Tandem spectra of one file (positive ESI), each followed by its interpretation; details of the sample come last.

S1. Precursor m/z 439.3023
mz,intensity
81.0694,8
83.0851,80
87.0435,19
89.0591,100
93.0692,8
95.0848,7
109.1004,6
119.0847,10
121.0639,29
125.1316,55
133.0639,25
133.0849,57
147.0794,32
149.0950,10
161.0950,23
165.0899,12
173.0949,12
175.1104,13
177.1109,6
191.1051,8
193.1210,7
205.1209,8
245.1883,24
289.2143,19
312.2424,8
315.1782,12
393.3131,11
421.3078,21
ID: Fragments: 125.1316 C9H17+, 83.0851 C6H11+. C25H43O6+; most likely C25H42O6 as [M+H]+. No structure assigned. tR 625 s.

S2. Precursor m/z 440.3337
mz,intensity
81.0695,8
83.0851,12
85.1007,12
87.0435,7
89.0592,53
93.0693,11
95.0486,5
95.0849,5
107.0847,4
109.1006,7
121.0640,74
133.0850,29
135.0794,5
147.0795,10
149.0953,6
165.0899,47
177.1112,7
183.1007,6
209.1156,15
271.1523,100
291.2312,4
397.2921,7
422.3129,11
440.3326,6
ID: Peaks explained: 271.1523 C14H23O5+, 121.0640 C8H9O+. Ion formula probably C25H46NO5+. tR 638 s.

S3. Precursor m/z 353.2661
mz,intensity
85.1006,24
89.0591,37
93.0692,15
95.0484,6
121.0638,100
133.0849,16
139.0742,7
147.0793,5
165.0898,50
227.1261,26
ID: Main product ions: 227.1261 C12H19O4+, 165.0898 C10H13O2+, 121.0638 C8H9O+, 85.1006 C6H13+. C21H37O4+; most likely C21H36O4 as [M+H]+. No structure assigned. tR 635 s.
Possible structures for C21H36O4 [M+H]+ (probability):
  2-[2-[2-(4-nonylphenoxy)ethoxy]ethoxy]ethanol, CCCCCCCCCc1ccc(OCCOCCOCCO)cc1: 0.20
  CCCCCCC(C)(C)c1ccc(OCCOCCOCCO)cc1: 0.07
  other: 0.73

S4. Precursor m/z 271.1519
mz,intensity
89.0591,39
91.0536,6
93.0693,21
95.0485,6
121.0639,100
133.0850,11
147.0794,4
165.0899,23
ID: Assigned ions: 165.0899 C10H13O2+, 121.0639 C8H9O+, 93.0693 C7H9+, 89.0591 C4H9O2+. Composition C14H23O5+; not identified further. Class: Phenol ethers. tR 635 s.

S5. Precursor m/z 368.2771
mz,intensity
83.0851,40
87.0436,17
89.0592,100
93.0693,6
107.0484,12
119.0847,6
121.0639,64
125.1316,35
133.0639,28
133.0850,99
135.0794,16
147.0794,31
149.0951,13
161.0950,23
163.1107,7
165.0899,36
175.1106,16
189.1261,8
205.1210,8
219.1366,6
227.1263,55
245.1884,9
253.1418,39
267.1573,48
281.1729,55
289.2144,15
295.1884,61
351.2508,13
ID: Peaks explained: 295.1884 C17H27O4+, 281.1729 C16H25O4+, 267.1573 C15H23O4+, 227.1263 C12H19O4+, 121.0639 C8H9O+, 83.0851 C6H11+. C21H38NO4+; most likely C21H34O4 as [M+NH4]+. No structure assigned. tR 622 s.

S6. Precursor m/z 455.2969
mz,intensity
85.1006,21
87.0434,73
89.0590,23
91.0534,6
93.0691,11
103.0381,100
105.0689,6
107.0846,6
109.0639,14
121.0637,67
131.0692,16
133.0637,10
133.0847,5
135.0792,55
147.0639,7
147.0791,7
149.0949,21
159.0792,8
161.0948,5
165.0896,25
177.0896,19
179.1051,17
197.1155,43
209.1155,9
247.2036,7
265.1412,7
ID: Peaks explained: 103.0381 C4H7O3+, 87.0434 C4H7O2+. C25H43O7+; most likely C25H42O7 as [M+H]+. No structure assigned. tR 631 s.
Possible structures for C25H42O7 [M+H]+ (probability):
  CCCCCCCCCc1ccc(OCCOCCOCCOCCOCC(=O)O)cc1: 0.43
  CCC(C)CCC(CC)c1ccc(OCCOCCOCCOCCOCC(=O)O)cc1: 0.07
  other: 0.50

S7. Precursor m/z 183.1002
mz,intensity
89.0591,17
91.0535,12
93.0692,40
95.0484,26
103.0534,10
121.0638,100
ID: Peaks explained: 121.0638 C8H9O+, 93.0692 C7H9+. Composition C10H15O3+; not identified further. May be an in-source fragment. tR 635 s.

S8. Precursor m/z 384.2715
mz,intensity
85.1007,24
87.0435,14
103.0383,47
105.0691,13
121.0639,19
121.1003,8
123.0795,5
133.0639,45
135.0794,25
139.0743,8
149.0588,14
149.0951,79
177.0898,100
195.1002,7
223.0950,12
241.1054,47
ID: C21H38NO5+; most likely C21H34O5 as [M+NH4]+. No structure assigned. tR 630 s.

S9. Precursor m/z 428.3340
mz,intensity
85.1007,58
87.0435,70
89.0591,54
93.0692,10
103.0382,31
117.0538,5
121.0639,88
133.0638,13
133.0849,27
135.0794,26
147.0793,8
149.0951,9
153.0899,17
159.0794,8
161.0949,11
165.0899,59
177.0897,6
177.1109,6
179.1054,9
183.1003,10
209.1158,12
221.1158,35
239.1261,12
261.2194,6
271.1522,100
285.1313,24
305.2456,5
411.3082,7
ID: Fragments: 271.1522 C14H23O5+, 121.0639 C8H9O+, 87.0435 C4H7O2+. C24H46NO5+; most likely C24H42O5 as [M+NH4]+. No structure assigned. tR 642 s.
Possible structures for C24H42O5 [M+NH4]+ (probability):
  CCCCCCCCCCc1ccc(OCCOCCOCCOCCO)cc1 (in silico): 0.12
  other: 0.88

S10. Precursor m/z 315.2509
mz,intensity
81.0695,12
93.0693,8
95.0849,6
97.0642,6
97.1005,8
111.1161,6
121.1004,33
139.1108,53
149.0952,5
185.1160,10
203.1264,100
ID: Main product ions: 203.1264 C10H19O4+, 139.1108 C9H15O+. C18H34O4, seen as [M+H]+. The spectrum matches Dibutyl sebacate, CCCCOC(=O)CCCCCCCCC(=O)OCCCC (MSI level 2). Stereochemistry is not determined. tR 643 s.

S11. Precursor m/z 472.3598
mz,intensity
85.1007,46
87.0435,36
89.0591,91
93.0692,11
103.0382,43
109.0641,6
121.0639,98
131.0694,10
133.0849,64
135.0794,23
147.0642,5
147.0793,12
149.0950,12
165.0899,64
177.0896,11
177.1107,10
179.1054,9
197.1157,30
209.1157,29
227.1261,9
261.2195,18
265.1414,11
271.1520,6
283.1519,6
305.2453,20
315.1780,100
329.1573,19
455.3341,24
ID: Main product ions: 315.1780 C16H27O6+, 165.0899 C10H13O2+, 121.0639 C8H9O+, 103.0382 C4H7O3+, 87.0435 C4H7O2+, 85.1007 C6H13+. Composition C26H50NO6+; not identified further. Class: Benzene and substituted derivatives. tR 642 s.

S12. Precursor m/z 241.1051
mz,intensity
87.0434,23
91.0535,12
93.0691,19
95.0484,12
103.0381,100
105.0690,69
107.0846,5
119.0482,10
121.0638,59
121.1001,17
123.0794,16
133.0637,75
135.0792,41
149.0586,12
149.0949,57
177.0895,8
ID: C12H17O5+; most likely C12H16O5 as [M+H]+. No structure assigned. tR 632 s.

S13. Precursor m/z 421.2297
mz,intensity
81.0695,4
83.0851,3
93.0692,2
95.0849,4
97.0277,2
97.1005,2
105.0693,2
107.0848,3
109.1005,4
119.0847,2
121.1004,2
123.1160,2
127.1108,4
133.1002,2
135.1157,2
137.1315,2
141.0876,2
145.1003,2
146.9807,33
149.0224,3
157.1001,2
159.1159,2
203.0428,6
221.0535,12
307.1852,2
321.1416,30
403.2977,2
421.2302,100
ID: Peaks explained: 321.1416 C12H27NaO6P+, 221.0535 C6H15NaO5P+, 203.0428 C6H13NaO4P+, 146.9807 C2H5NaO4P+, 109.1005 C8H13+, 95.0849 C7H11+. C18H39NaO7P+; most likely C18H39O7P as [M+Na]+. No structure assigned. Class: Organic phosphoric acids and derivatives. tR 623 s.
Possible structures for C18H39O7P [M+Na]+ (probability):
  Tri(butoxyethyl)phosphate, CCCCOCCOP(=O)(OCCOCCCC)OCCOCCCC: 0.16
  other: 0.84

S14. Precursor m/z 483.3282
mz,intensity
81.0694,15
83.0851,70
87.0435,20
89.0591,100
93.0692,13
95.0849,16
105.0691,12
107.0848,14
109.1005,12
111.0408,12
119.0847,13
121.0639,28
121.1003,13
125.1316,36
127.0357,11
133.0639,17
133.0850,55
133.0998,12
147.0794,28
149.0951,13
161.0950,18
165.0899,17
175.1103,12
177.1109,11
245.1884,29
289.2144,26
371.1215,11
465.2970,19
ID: Composition C27H47O7+; not identified further. This ion alone may not settle the call. tR 626 s.

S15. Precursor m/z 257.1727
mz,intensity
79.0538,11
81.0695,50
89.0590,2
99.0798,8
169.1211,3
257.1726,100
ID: Main product ions: 169.1211 C10H17O2+, 99.0798 C6H11O+, 81.0695 C6H9+, 79.0538 C6H7+. Composition C14H25O4+; not identified further. tR 632 s.

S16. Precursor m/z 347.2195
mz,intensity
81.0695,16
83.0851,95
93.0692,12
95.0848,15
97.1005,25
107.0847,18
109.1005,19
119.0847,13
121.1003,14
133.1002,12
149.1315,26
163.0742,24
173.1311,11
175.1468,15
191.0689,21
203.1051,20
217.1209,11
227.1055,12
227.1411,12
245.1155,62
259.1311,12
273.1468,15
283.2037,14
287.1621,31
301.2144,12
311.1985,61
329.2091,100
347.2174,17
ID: Composition C21H31O4+; not identified further. tR 623 s.

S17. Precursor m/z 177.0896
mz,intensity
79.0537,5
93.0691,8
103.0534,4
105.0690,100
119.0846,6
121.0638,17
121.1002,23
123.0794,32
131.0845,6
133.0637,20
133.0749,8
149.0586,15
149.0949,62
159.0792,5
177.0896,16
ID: Fragments: 149.0949 C10H13O+, 133.0637 C9H9O+, 123.0794 C8H11O+, 121.1002 C9H13+, 121.0638 C8H9O+, 105.0690 C8H9+. Composition C11H13O2+; not identified further. tR 633 s.

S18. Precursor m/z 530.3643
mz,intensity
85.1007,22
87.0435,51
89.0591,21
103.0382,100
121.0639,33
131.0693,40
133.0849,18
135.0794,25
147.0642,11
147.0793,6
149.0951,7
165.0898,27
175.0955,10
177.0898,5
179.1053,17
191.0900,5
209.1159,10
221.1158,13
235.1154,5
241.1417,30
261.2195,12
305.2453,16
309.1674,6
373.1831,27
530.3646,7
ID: Assigned ions: 131.0693 C6H11O3+, 121.0639 C8H9O+, 103.0382 C4H7O3+, 87.0435 C4H7O2+. C28H52NO8+; most likely C28H48O8 as [M+NH4]+. No structure assigned. tR 639 s.

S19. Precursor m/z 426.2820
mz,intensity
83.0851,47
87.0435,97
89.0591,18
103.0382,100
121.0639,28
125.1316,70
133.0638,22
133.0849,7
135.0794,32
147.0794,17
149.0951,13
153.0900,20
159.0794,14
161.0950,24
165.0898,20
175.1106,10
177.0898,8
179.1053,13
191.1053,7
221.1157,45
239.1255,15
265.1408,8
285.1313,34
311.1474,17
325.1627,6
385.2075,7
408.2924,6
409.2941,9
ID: Ion formula probably C23H40NO6+. tR 626 s.

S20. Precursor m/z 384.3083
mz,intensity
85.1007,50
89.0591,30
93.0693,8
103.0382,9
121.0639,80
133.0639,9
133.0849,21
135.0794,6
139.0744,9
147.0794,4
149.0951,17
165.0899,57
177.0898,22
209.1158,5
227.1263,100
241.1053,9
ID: C22H42NO4+; most likely C22H38O4 as [M+NH4]+. No structure assigned. tR 643 s.
Possible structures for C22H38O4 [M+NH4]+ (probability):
  2-[2-(2-decoxyethoxy)ethoxy]ethoxybenzene, CCCCCCCCCCOCCOCCOCCOc1ccccc1: 0.11
  other: 0.89

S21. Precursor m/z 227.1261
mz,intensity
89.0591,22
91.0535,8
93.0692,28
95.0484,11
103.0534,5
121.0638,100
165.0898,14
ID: Composition C12H19O4+; not identified further. Class: Phenol ethers. May be an in-source fragment. tR 632 s.

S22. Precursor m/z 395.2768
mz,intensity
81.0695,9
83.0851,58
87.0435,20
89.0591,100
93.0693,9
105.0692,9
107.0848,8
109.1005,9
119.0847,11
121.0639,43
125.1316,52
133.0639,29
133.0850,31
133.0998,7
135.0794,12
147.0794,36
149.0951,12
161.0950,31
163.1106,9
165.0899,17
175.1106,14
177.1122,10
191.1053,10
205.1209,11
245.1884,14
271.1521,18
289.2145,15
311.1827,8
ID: Fragment formulas: 147.0794 C10H11O+, 125.1316 C9H17+, 121.0639 C8H9O+, 83.0851 C6H11+. Composition C23H39O5+; not identified further. tR 624 s.

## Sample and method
Source given for the study: environmental samples
Instrument: Q Exactive
Preparation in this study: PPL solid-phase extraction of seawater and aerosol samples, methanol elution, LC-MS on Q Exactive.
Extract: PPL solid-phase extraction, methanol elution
Time: bloom 3
Title: IIN - MART2018 Sea Spray Aerosol
